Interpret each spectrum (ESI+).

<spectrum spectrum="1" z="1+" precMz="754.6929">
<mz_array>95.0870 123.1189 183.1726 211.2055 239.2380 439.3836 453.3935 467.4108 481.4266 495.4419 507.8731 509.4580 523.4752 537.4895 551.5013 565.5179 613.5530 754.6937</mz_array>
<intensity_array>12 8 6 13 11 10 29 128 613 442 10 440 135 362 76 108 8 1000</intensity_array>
<annotation>"" "" "" "" "" "" "C28H53O4+" "C29H55O4+" "C30H57O4+" "C31H59O4+" "" "C32H61O4+" "C33H63O4+" "C34H65O4+" "C35H67O4+" "C36H69O4+" "" "precursor"</annotation>
</spectrum>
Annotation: triacylglycerol; TG 43:0; C46H88O6; [M+NH4]+. tR 591 s.

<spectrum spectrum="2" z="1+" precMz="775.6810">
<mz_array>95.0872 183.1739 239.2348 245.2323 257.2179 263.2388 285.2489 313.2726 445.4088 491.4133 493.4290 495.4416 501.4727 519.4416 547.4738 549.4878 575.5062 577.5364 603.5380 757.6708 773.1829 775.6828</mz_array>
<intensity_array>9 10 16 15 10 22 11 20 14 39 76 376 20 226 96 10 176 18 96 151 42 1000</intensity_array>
<annotation>"" "" "" "" "" "C18H31O+" "" "C19H37O3+" "" "C31H55O4+" "C31H57O4+" "C31H59O4+" "" "C33H59O4+" "C35H63O4+" "" "C37H67O4+" "" "C39H71O4+" "C49H89O5+ (loss of H2O)" "" "precursor"</annotation>
</spectrum>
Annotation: Ion C49H91O6+, likely [M+H]+ of C49H90O6; structure open. Likely class: Glycerolipids. tR 592 s.

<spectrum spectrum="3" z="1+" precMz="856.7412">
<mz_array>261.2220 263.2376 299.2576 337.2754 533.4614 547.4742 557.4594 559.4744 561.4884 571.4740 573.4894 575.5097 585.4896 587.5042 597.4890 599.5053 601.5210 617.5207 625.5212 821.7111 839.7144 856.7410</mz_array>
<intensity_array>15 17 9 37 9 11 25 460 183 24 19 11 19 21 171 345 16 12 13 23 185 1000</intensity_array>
<annotation>"" "" "" "C21H37O3+" "" "" "C36H61O4+" "C36H63O4+" "C36H65O4+" "C37H63O4+" "C37H65O4+" "" "C38H65O4+" "C38H67O4+" "C39H65O4+" "C39H67O4+" "" "" "" "" "C54H95O6+ (loss of NH3)" "precursor"</annotation>
</spectrum>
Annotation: [M+NH4]+ of TG 51:5, C54H94O6 (rule-based lipid annotation). tR 593 s.

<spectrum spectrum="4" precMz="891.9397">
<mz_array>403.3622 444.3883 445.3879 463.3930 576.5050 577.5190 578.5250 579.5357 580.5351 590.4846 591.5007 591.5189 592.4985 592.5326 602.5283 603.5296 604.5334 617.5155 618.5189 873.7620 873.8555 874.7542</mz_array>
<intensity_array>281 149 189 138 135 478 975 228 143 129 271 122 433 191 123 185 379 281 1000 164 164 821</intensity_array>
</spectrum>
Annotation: Not annotated. tR 593 s.

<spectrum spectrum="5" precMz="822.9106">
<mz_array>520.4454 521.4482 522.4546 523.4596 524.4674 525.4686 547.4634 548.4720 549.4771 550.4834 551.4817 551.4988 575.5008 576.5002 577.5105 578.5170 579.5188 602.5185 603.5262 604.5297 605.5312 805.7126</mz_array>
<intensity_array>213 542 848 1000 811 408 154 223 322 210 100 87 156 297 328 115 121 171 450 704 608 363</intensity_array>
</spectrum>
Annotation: No confident match or formula. tR 595 s.

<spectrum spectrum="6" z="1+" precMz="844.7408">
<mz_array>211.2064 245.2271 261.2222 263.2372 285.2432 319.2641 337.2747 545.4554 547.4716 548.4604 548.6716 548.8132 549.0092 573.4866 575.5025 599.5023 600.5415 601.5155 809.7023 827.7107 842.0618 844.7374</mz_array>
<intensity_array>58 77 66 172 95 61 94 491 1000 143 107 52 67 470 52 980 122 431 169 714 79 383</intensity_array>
<annotation>"C14H27O+" "C18H29+" "C18H29O+" "C18H31O+" "C17H33O3+" "C21H35O2+" "C21H37O3+" "C35H61O4+" "C35H63O4+" "" "" "" "" "C37H65O4+" "C37H67O4+" "C39H67O4+" "" "" "C53H93O5+ (loss of H2O + NH3)" "C53H95O6+ (loss of NH3)" "" "precursor"</annotation>
</spectrum>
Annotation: Lipid: TG 50:4 (C53H94O6, [M+NH4]+). tR 595 s.

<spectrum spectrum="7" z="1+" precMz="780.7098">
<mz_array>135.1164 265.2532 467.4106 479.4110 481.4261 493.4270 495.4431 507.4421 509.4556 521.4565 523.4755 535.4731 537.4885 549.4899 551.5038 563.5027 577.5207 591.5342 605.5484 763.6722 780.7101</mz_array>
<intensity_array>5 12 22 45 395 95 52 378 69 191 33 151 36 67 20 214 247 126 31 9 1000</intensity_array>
<annotation>"" "" "C29H55O4+" "C30H55O4+" "C30H57O4+" "C31H57O4+" "C31H59O4+" "C32H59O4+" "C32H61O4+" "C33H61O4+" "C33H63O4+" "C34H63O4+" "C34H65O4+" "C35H65O4+" "C35H67O4+" "C36H67O4+" "C37H69O4+" "C38H71O4+" "C39H73O4+" "" "precursor"</annotation>
</spectrum>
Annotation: Level 3: TG 45:1 | C48H90O6 | [M+NH4]+. tR 597 s.

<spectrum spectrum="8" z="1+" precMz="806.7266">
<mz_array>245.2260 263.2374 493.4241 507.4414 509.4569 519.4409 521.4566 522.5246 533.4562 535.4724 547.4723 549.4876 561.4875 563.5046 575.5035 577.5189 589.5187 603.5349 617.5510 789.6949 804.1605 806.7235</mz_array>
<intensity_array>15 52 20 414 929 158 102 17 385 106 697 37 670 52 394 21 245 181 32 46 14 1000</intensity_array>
<annotation>"" "C18H31O+" "" "C32H59O4+" "C32H61O4+" "C33H59O4+" "C33H61O4+" "" "C34H61O4+" "C34H63O4+" "C35H63O4+" "C35H65O4+" "C36H65O4+" "C36H67O4+" "C37H67O4+" "" "C38H69O4+" "C39H71O4+" "" "C50H93O6+ (loss of NH3)" "" "precursor"</annotation>
</spectrum>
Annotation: [M+NH4]+ of TG 47:2, C50H92O6 (rule-based lipid annotation). tR 597 s.

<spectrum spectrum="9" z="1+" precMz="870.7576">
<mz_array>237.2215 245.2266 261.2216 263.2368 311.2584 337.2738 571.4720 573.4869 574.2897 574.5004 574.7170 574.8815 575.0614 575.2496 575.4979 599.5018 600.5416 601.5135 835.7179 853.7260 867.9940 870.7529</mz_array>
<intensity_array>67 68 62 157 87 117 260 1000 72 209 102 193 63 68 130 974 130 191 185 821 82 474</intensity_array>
<annotation>"C16H29O+" "C18H29+" "C18H29O+" "C18H31O+" "C19H35O3+" "C21H37O3+" "C37H63O4+" "C37H65O4+" "" "C37H66O4+•" "" "" "" "" "" "C39H67O4+" "" "" "C55H95O5+ (loss of H2O + NH3)" "C55H97O6+ (loss of NH3)" "" "precursor"</annotation>
</spectrum>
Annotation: [M+NH4]+ of TG 52:5, C55H96O6 (rule-based lipid annotation). tR 597 s.

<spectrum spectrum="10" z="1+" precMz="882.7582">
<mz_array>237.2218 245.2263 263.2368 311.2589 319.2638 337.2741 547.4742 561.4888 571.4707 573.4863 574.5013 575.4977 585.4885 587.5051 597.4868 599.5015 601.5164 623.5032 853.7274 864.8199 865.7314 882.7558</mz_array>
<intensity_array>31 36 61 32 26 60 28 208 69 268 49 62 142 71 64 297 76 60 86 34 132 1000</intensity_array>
<annotation>"C16H29O+" "C18H29+" "C18H31O+" "C19H35O3+" "C21H35O2+" "C21H37O3+" "C35H63O4+" "C36H65O4+" "C37H63O4+" "C37H65O4+" "C33H68NO6+" "" "C38H65O4+" "C38H67O4+" "C39H65O4+" "C39H67O4+" "C39H69O4+" "C41H67O4+" "C55H97O6+ (loss of CH3N)" "" "C56H97O6+ (loss of NH3)" "precursor"</annotation>
</spectrum>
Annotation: triacylglycerol; TG 53:6; C56H96O6; [M+NH4]+. tR 598 s.

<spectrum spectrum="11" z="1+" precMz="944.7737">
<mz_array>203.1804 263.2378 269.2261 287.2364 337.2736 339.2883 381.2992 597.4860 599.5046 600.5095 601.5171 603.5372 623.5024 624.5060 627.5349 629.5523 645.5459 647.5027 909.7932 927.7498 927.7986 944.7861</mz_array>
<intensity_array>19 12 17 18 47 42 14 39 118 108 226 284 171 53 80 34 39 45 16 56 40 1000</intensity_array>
<annotation>"C15H23+" "C18H31O+" "C20H29+" "C20H31O+" "C21H37O3+" "C21H39O3+" "C23H41O4+" "C39H65O4+" "C39H67O4+" "C39H68O4+•" "C39H69O4+" "C39H71O4+" "C41H67O4+" "" "C41H71O4+" "C41H73O4+" "C41H73O5+" "C43H67O4+" "" "C61H99O6+ (loss of NH3)" "" ""</annotation>
</spectrum>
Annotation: [M+NH4]+ of TG 58:10, C61H98O6 (rule-based lipid annotation). tR 598 s.

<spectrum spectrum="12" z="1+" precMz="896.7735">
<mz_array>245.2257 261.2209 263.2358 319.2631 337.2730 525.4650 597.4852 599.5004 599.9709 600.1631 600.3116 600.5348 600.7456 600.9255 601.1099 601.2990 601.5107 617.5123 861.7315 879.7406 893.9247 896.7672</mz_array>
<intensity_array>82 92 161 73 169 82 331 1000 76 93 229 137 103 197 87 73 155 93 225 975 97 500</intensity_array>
<annotation>"C18H29+" "C18H29O+" "C18H31O+" "C21H35O2+" "C21H37O3+" "C36H61O2+" "C39H65O4+" "" "" "" "" "C39H70NO3+" "" "" "" "" "C38H67NO4+•" "C39H69O5+" "C57H97O5+ (loss of H2O + NH3)" "C57H99O6+ (loss of NH3)" "" "precursor"</annotation>
</spectrum>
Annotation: Lipid: TG 54:6 (C57H98O6, [M+NH4]+). tR 601 s.

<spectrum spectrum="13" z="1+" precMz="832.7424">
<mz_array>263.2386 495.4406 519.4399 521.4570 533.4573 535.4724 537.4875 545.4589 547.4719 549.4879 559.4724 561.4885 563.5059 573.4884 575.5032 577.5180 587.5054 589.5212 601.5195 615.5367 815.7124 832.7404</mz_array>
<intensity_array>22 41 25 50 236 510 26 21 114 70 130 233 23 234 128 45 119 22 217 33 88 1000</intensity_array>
<annotation>"C18H31O+" "C31H59O4+" "C33H59O4+" "C33H61O4+" "C34H61O4+" "C34H63O4+" "C34H65O4+" "C35H61O4+" "C35H63O4+" "C35H65O4+" "C36H63O4+" "C36H65O4+" "C36H67O4+" "C37H65O4+" "C37H67O4+" "C37H69O4+" "C38H67O4+" "C38H69O4+" "C39H69O4+" "C40H71O4+" "C52H95O6+ (loss of NH3)" "precursor"</annotation>
</spectrum>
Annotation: Lipid: TG 49:3 (C52H94O6, [M+NH4]+). tR 602 s.

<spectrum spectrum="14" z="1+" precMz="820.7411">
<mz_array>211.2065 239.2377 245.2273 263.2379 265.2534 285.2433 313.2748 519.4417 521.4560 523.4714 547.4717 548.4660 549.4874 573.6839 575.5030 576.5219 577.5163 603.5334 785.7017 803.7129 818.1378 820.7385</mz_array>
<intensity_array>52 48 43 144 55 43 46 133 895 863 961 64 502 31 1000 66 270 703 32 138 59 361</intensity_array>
<annotation>"C14H27O+" "C16H31O+" "C18H29+" "C18H31O+" "C18H33O+" "C17H33O3+" "C19H37O3+" "C33H59O4+" "C33H61O4+" "C33H63O4+" "C35H63O4+" "C34H62NO4+" "C35H65O4+" "" "C37H67O4+" "C33H70NO6+" "C37H69O4+" "C39H71O4+" "" "C51H95O6+ (loss of NH3)" "" "precursor"</annotation>
</spectrum>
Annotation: Level 3: TG 48:2 | C51H94O6 | [M+NH4]+. tR 605 s.

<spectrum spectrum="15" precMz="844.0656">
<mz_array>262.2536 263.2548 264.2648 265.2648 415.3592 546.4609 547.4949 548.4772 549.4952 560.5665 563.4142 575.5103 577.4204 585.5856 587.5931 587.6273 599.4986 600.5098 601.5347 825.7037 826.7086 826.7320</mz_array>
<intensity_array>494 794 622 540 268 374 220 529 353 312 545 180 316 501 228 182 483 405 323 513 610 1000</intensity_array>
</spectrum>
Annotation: Not annotated. tR 607 s.

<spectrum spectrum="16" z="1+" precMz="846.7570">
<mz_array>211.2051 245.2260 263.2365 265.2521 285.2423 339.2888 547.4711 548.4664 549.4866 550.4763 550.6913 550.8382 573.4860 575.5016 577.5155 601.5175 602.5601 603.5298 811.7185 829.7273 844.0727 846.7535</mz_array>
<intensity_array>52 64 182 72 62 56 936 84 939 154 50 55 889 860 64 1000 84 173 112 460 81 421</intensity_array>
<annotation>"C14H27O+" "C18H29+" "C18H31O+" "C18H33O+" "C17H33O3+" "C21H39O3+" "C35H63O4+" "C34H62NO4+" "C35H65O4+" "" "" "" "C37H65O4+" "C37H67O4+" "" "C39H69O4+" "" "" "C53H95O5+ (loss of H2O + NH3)" "C53H97O6+ (loss of NH3)" "" "precursor"</annotation>
</spectrum>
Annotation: [M+NH4]+ of TG 50:3, C53H96O6 (rule-based lipid annotation). tR 607 s.

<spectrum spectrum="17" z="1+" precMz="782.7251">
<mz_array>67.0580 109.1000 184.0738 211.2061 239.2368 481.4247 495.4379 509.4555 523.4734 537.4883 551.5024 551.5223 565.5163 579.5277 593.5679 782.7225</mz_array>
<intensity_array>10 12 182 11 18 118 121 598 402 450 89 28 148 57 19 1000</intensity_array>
<annotation>"" "" "" "" "" "C30H57O4+" "" "C32H61O4+" "C33H63O4+" "C34H65O4+" "C35H67O4+" "" "" "" "" "precursor"</annotation>
</spectrum>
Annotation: [M+NH4]+ of TG 45:0, C48H92O6 (rule-based lipid annotation). tR 610 s.

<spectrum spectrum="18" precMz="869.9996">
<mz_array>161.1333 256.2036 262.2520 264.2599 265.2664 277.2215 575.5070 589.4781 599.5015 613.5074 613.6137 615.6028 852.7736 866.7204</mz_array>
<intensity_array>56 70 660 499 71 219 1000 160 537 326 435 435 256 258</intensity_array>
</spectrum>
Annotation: Not annotated. tR 612 s.

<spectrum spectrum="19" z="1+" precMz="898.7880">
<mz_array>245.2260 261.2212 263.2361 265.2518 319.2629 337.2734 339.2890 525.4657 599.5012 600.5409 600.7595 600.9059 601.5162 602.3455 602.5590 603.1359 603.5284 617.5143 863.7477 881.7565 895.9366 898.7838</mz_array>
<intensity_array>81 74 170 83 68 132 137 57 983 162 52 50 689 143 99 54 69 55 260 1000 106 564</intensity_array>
<annotation>"C18H29+" "C18H29O+" "C18H31O+" "C18H33O+" "C21H35O2+" "C21H37O3+" "C21H39O3+" "C36H61O2+" "C39H67O4+" "" "" "" "C39H69O4+" "" "" "" "" "C39H69O5+" "C57H99O5+ (loss of H2O + NH3)" "C57H101O6+ (loss of NH3)" "" "precursor"</annotation>
</spectrum>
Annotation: Level 3: TG 54:5 | C57H100O6 | [M+NH4]+. Only the total of carbons and double bonds is known. tR 613 s.

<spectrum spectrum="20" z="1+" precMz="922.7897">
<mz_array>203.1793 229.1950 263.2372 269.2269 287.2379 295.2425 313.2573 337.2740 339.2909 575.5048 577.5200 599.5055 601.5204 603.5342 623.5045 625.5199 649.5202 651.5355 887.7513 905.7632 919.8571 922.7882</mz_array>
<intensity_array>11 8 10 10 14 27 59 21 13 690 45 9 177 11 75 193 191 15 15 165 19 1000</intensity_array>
<annotation>"" "" "" "" "" "" "" "" "" "C37H67O4+" "C37H69O4+" "" "C39H69O4+" "" "C41H67O4+" "C41H69O4+" "C43H69O4+" "" "" "C59H101O6+ (loss of NH3)" "" "precursor"</annotation>
</spectrum>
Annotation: triacylglycerol; TG 56:7; C59H100O6; [M+NH4]+. tR 613 s.

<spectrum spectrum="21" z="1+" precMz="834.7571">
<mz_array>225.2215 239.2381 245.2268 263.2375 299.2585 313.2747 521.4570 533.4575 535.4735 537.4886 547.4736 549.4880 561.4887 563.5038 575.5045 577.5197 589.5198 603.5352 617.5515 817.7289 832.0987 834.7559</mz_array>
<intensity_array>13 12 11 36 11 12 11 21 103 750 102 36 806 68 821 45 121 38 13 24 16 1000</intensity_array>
<annotation>"" "" "" "C18H31O+" "" "" "" "" "C34H63O4+" "C34H65O4+" "C35H63O4+" "C35H65O4+" "C36H65O4+" "C36H67O4+" "C37H67O4+" "C37H69O4+" "C38H69O4+" "C39H71O4+" "" "" "" "precursor"</annotation>
</spectrum>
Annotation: Lipid: TG 49:2 (C52H96O6, [M+NH4]+). tR 614 s.

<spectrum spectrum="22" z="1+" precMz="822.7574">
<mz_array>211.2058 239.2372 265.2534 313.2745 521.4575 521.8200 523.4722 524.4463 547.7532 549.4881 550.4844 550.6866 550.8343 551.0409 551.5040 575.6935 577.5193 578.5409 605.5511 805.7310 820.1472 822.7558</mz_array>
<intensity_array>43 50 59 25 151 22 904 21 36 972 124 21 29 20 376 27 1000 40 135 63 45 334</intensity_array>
<annotation>"C14H27O+" "C16H31O+" "C18H33O+" "" "C33H61O4+" "" "C33H63O4+" "" "" "C35H65O4+" "C34H64NO4+" "" "" "" "C35H67O4+" "" "C37H69O4+" "" "C39H73O4+" "C51H97O6+ (loss of NH3)" "" "precursor"</annotation>
</spectrum>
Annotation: triacylglycerol; TG 48:1; C51H96O6; [M+NH4]+. tR 617 s.

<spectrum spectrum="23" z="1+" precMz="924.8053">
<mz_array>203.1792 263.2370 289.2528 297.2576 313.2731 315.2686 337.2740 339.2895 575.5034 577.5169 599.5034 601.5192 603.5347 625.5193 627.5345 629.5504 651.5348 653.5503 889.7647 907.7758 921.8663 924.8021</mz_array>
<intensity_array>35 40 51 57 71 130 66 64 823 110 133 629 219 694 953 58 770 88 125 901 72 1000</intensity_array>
<annotation>"" "C18H31O+" "C20H33O+" "C22H33+" "C19H37O3+" "C22H35O+" "C21H37O3+" "C21H39O3+" "C37H67O4+" "C37H69O4+" "C39H67O4+" "C39H69O4+" "C39H71O4+" "C41H69O4+" "C41H71O4+" "C41H73O4+" "C43H71O4+" "C43H73O4+" "C59H101O5+ (loss of H2O + NH3)" "C59H103O6+ (loss of NH3)" "" "precursor"</annotation>
</spectrum>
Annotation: Level 3: TG 56:6 | C59H102O6 | [M+NH4]+. tR 618 s.

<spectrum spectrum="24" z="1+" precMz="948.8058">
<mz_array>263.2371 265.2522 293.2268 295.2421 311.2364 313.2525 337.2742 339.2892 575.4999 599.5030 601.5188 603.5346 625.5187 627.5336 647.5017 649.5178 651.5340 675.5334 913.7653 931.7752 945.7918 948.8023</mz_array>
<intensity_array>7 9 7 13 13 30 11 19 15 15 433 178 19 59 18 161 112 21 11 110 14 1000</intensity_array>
<annotation>"" "" "" "" "" "C22H33O+" "" "C21H39O3+" "" "" "C39H69O4+" "C39H71O4+" "C41H69O4+" "C41H71O4+" "C43H67O4+" "C43H69O4+" "C43H71O4+" "C45H71O4+" "" "C61H103O6+ (loss of NH3)" "" "precursor"</annotation>
</spectrum>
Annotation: Lipid: TG 58:8 (C61H102O6, [M+NH4]+). tR 619 s.

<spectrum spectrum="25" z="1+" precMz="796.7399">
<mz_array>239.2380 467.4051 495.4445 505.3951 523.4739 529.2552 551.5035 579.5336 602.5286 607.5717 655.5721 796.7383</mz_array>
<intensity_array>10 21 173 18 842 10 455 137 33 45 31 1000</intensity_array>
<annotation>"" "" "C31H59O4+" "" "C33H63O4+" "" "C35H67O4+" "C37H71O4+" "" "" "" "precursor"</annotation>
</spectrum>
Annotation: [M+NH4]+ of TG 46:0, C49H94O6 (rule-based lipid annotation). tR 620 s.

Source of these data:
Source given for the study: Homo sapiens/Rattus norvegicus
Sample metadata: method: QTOF positive mode
Data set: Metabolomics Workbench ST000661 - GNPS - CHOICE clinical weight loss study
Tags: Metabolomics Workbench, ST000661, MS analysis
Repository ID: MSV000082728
